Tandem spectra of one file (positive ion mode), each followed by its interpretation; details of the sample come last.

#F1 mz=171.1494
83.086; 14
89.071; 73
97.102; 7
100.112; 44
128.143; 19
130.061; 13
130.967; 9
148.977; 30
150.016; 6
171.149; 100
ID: C9H19N2O+; most likely C9H18N2O as [M+H]+. No structure assigned. Eluted at 295 s.
Peak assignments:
  m/z 83.086 C6H11+
  m/z 89.071 C3H9N2O+
  m/z 100.112 C6H14N+
  m/z 128.143 C8H18N+
  m/z 171.149 C9H19N2O+ precursor
Chance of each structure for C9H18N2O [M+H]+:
  0.13 1-Cyclohexyl-3-ethylurea, CCNC(=O)NC1CCCCC1
  0.87 none of these

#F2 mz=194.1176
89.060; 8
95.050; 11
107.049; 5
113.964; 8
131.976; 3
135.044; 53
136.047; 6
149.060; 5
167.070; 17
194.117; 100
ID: Ion formula C11H16NO2+; adduct and structure open. Eluted at 297 s.
Peak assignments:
  m/z 95.050 C6H7O+
  m/z 107.049 C7H7O+
  m/z 135.044 C8H7O2+
  m/z 149.060 C9H9O2+
  m/z 194.117 C11H16NO2+ precursor

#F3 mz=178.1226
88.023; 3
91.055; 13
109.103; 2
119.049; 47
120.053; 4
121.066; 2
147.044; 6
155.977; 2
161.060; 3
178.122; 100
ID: Ion formula C11H16NO+; adduct and structure open. Eluted at 299 s.
Peak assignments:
  m/z 91.055 C7H7+
  m/z 119.049 C8H7O+
  m/z 178.122 C11H16NO+ precursor

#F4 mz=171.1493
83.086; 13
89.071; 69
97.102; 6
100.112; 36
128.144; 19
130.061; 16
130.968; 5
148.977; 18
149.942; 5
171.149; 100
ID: C9H19N2O+; most likely C9H18N2O as [M+H]+. No structure assigned. Eluted at 301 s.
Peak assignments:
  m/z 83.086 C6H11+
  m/z 89.071 C3H9N2O+
  m/z 100.112 C6H14N+
  m/z 128.144 C8H18N+
  m/z 171.149 C9H19N2O+ precursor
Chance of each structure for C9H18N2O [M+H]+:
  0.13 1-Cyclohexyl-3-ethylurea, CCNC(=O)NC1CCCCC1
  0.87 none of these

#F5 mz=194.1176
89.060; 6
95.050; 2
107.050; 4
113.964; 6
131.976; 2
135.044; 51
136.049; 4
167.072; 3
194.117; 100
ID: Ion formula C11H16NO2+; adduct and structure open. Eluted at 302 s.
Peak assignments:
  m/z 107.050 C7H7O+
  m/z 135.044 C8H7O2+
  m/z 194.117 C11H16NO2+ precursor

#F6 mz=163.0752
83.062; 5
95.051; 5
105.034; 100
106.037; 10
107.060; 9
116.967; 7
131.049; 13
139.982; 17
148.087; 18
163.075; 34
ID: Ion formula C10H11O2+; adduct and structure open. Eluted at 302 s.
Peak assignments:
  m/z 105.034 C7H5O+
  m/z 131.049 C9H7O+
  m/z 163.075 C10H11O2+ precursor
Chance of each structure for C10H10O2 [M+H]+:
  0.10 Benzoylacetone, CC(=O)CC(=O)c1ccccc1
  0.06 Allyl benzoate, C=CCOC(=O)c1ccccc1
  0.84 none of these

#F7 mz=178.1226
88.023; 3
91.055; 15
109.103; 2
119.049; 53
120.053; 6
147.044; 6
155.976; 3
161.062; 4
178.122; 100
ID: Ion formula C11H16NO+; adduct and structure open. Eluted at 304 s.
Peak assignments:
  m/z 91.055 C7H7+
  m/z 119.049 C8H7O+
  m/z 178.122 C11H16NO+ precursor

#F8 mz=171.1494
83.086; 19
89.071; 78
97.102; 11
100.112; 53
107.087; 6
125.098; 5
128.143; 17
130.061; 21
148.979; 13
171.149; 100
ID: C9H19N2O+; most likely C9H18N2O as [M+H]+. No structure assigned. Eluted at 307 s.
Peak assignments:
  m/z 83.086 C6H11+
  m/z 89.071 C3H9N2O+
  m/z 97.102 C7H13+
  m/z 100.112 C6H14N+
  m/z 107.087 C8H11+
  m/z 128.143 C8H18N+
  m/z 171.149 C9H19N2O+ precursor
Chance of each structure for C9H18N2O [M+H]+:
  0.13 1-Cyclohexyl-3-ethylurea, CCNC(=O)NC1CCCCC1
  0.87 none of these

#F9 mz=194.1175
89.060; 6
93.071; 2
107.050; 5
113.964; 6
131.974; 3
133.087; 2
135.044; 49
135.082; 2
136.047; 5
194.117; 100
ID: Ion formula C11H16NO2+; adduct and structure open. Eluted at 307 s.
Peak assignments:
  m/z 93.071 C7H9+
  m/z 107.050 C7H7O+
  m/z 135.044 C8H7O2+
  m/z 194.117 C11H16NO2+ precursor
Chance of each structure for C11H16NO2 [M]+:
  0.09 (4-carboxyphenyl)methyl-trimethylazanium, C[N+](C)(C)Cc1ccc(C(=O)O)cc1
  0.05 C[N+](C)(C)CC(=O)c1ccc(O)cc1 (in silico)
  0.86 none of these

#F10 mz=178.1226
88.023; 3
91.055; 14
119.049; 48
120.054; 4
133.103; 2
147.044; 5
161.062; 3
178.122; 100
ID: Ion formula C11H16NO+; adduct and structure open. Eluted at 311 s.
Peak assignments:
  m/z 91.055 C7H7+
  m/z 119.049 C8H7O+
  m/z 178.122 C11H16NO+ precursor

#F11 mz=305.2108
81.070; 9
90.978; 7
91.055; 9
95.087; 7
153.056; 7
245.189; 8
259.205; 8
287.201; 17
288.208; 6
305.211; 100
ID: Ion formula C19H29O3+; adduct and structure open. Eluted at 312 s.
Peak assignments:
  m/z 81.070 C6H9+
  m/z 91.055 C7H7+
  m/z 95.087 C7H11+
  m/z 259.205 C18H27O+
  m/z 287.201 C19H27O2+
  m/z 305.211 C19H29O3+ precursor

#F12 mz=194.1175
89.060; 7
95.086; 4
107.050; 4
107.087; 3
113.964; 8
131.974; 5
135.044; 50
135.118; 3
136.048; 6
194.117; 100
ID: Ion formula C11H16NO2+; adduct and structure open. Eluted at 313 s.
Peak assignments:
  m/z 95.086 C7H11+
  m/z 107.050 C7H7O+
  m/z 135.044 C8H7O2+
  m/z 194.117 C11H16NO2+ precursor

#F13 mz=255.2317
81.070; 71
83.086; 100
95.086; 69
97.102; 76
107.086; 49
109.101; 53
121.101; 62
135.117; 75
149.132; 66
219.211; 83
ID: Ion formula C16H31O2+; adduct and structure open. Class: Fatty Acyls. Eluted at 314 s.
Peak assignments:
  m/z 81.070 C6H9+
  m/z 83.086 C6H11+
  m/z 95.086 C7H11+
  m/z 97.102 C7H13+
  m/z 107.086 C8H11+
  m/z 109.101 C8H13+
  m/z 121.101 C9H13+
  m/z 135.117 C10H15+
  m/z 219.211 C16H27+

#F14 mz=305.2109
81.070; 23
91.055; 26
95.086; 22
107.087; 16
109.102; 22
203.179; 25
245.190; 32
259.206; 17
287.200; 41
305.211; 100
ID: Ion formula C19H29O3+; adduct and structure open. Eluted at 319 s.
Peak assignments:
  m/z 81.070 C6H9+
  m/z 91.055 C7H7+
  m/z 95.086 C7H11+
  m/z 109.102 C8H13+
  m/z 203.179 C15H23+
  m/z 245.190 C17H25O+
  m/z 259.206 C18H27O+
  m/z 287.200 C19H27O2+
  m/z 305.211 C19H29O3+ precursor

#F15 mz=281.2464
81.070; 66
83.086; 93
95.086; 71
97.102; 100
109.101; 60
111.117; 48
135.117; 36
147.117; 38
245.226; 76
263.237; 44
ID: C18H33O2+; most likely C18H32O2 as [M+H]+. No structure assigned. Class: Fatty Acyls. Eluted at 319 s.
Peak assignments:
  m/z 81.070 C6H9+
  m/z 83.086 C6H11+
  m/z 95.086 C7H11+
  m/z 97.102 C7H13+
  m/z 109.101 C8H13+
  m/z 111.117 C8H15+
  m/z 135.117 C10H15+
  m/z 147.117 C11H15+
  m/z 245.226 C18H29+

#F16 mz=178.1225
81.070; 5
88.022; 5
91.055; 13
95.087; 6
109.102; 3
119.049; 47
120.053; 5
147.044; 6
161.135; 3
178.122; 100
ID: Ion formula C11H16NO+; adduct and structure open. Eluted at 319 s.
Peak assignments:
  m/z 81.070 C6H9+
  m/z 91.055 C7H7+
  m/z 119.049 C8H7O+
  m/z 178.122 C11H16NO+ precursor

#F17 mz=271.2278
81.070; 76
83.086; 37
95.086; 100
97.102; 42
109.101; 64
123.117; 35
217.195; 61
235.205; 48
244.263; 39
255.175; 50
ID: C16H31O3+; most likely C16H30O3 as [M+H]+. No structure assigned. Eluted at 324 s.
Peak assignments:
  m/z 81.070 C6H9+
  m/z 83.086 C6H11+
  m/z 95.086 C7H11+
  m/z 97.102 C7H13+
  m/z 109.101 C8H13+
  m/z 123.117 C9H15+
  m/z 217.195 C16H25+

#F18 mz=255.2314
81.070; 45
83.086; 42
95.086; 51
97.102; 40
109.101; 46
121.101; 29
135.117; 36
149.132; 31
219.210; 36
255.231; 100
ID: Ion formula C16H31O2+; adduct and structure open. Eluted at 327 s.
Peak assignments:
  m/z 81.070 C6H9+
  m/z 83.086 C6H11+
  m/z 95.086 C7H11+
  m/z 97.102 C7H13+
  m/z 109.101 C8H13+
  m/z 121.101 C9H13+
  m/z 135.117 C10H15+
  m/z 219.210 C16H27+
  m/z 255.231 C16H31O2+ precursor

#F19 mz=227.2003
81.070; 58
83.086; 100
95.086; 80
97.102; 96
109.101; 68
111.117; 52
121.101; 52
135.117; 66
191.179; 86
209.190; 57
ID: C14H27O2+; most likely C14H26O2 as [M+H]+. No structure assigned. Eluted at 329 s.
Peak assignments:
  m/z 81.070 C6H9+
  m/z 83.086 C6H11+
  m/z 95.086 C7H11+
  m/z 97.102 C7H13+
  m/z 109.101 C8H13+
  m/z 111.117 C8H15+
  m/z 121.101 C9H13+
  m/z 191.179 C14H23+
  m/z 209.190 C14H25O+
Chance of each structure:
  0.25 delta-Tetradecalactone, CCCCCCCCCC1CCCC(=O)O1 as [M+H]+
  0.07 gamma-Tetradecalactone, CCCCCCCCCCC1CCC(=O)O1 as [M+H]+
  0.06 hydroxytetradecanoate, CCCCCCCCCCCC(O)CC(=O)O as [M+H-H2O]+
  0.62 none of these

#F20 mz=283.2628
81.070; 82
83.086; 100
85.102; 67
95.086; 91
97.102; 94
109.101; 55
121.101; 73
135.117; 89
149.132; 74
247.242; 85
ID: Ion formula C18H35O2+; adduct and structure open. Eluted at 331 s.
Peak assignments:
  m/z 81.070 C6H9+
  m/z 83.086 C6H11+
  m/z 85.102 C6H13+
  m/z 95.086 C7H11+
  m/z 97.102 C7H13+
  m/z 109.101 C8H13+
  m/z 121.101 C9H13+
  m/z 135.117 C10H15+
  m/z 149.132 C11H17+
  m/z 247.242 C18H31+

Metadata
Acquired on: Orbitrap (Q-Exactive)
Study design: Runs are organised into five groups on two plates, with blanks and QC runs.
Run type: blank
